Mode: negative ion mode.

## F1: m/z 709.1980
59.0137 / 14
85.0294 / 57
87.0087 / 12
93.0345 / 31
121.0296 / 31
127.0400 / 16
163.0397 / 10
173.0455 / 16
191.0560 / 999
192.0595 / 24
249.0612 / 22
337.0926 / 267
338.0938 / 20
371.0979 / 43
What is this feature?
Formula C32H38O18 ([M-H]-), rings plus double bonds: 14. No structure assigned. Energy setting: 27.5.
Assigned peaks: 85.0294 C4H5O2-; 191.0560 C7H11O6-; 337.0926 C16H17O8-; 371.0979 C16H19O10-

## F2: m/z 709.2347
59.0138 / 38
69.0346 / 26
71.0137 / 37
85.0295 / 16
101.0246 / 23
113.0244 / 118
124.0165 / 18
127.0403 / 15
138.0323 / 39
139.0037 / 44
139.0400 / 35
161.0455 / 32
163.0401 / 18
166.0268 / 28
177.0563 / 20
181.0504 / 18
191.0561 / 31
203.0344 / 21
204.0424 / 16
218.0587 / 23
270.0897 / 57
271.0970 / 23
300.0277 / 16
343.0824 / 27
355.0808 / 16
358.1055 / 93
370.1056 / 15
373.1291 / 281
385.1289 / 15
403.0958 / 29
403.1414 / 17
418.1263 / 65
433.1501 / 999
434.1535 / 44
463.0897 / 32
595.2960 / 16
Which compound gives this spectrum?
Ion formula probably C33H41O17-. Estimated probability 0.82. Energy setting: 27.5.
Assigned peaks: 113.0244 C5H5O3-; 373.1291 C20H21O7-; 433.1501 C22H25O9-

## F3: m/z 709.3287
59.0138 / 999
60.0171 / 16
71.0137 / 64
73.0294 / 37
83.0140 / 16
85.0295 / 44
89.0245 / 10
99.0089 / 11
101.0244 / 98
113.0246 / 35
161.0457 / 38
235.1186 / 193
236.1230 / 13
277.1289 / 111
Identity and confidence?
Ion formula probably C32H53O17-. Estimated probability 0.67. Energy setting: 27.5.
Assigned peaks: 59.0138 C2H3O2-; 71.0137 C3H3O2-; 85.0295 C4H5O2-; 101.0244 C4H5O3-; 235.1186 C10H19O6-; 277.1289 C12H21O7-

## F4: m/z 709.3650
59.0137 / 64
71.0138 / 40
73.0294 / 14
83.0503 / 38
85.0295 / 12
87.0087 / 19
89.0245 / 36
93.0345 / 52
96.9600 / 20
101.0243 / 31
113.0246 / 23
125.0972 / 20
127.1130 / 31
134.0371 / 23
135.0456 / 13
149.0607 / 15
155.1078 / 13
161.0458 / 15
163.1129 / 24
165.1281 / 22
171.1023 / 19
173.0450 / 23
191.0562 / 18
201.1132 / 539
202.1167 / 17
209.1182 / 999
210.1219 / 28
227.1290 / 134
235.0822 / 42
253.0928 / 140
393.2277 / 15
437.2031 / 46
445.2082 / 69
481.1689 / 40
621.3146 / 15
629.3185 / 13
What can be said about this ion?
Precursor ion composition C33H57O16-; no structure assigned. Energy setting: 27.5.
Assigned peaks: 59.0137 C2H3O2-; 71.0138 C3H3O2-; 93.0345 C6H5O-; 201.1132 C10H17O4-; 209.1182 C12H17O3-; 227.1290 C12H19O4-; 235.0822 C9H15O7-; 253.0928 C9H17O8-; 437.2031 C19H33O11-; 445.2082 C21H33O10-

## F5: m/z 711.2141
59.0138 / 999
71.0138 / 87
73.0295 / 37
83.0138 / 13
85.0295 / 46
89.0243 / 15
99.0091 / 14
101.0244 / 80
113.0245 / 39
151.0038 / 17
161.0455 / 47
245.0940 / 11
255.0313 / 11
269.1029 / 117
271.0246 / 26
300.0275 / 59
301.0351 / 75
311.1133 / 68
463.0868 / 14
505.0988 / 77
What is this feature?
Likely formula C31H38O16 ([M+HCOO]-, ion C32H39O18-). Estimated probability 0.74. Energy setting: 27.5.
Assigned peaks: 59.0138 C2H3O2-; 71.0138 C3H3O2-; 85.0295 C4H5O2-; 101.0244 C4H5O3-; 161.0455 C6H9O5-; 269.1029 C13H17O6-; 301.0351 C15H9O7-; 311.1133 C15H19O7-; 505.0988 C23H21O13-

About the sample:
Study organism: Stemona japonica
Mass spectrometer: Q Exactive
Dataset: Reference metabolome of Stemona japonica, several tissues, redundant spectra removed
